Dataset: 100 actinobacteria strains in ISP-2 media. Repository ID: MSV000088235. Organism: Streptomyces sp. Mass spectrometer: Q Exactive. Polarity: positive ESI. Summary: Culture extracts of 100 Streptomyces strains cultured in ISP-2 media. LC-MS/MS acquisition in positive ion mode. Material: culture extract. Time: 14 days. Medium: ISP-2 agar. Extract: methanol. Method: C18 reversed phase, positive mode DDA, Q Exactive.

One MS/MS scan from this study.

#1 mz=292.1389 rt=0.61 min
# low
128.1070, 203.1105, 210.1125, 247.1367, 274.0925
# mid
146.0448 [C5H8NO4+], 156.1020 [C8H14NO2+], 158.1177 [C8H16NO2+], 174.1125 [C8H16NO3+], 228.1230 [C11H18NO4+], 247.1078, 256.1180 [C12H18NO5+], 274.1284 [C12H20NO6+]
# high
132.1019 [C6H14NO2+], 292.1391 [C12H22NO7+ (precursor)]
# top
202.1073 [C9H16NO4+], 246.1336 [C11H20NO5+]
Ion C12H22NO7+, likely [M+H]+ of C12H21NO7; structure open. Class: Carboxylic acids and derivatives.
Candidates for C12H21NO7 [M+H]+, with the chance of each: CC(C)CC(N=CC1(O)OCC(O)C(O)C1O)C(=O)O 0.15; CC(C)CC(NC(=O)C(=O)CC(O)C(O)CO)C(=O)O (in silico) 0.04; something else 0.81
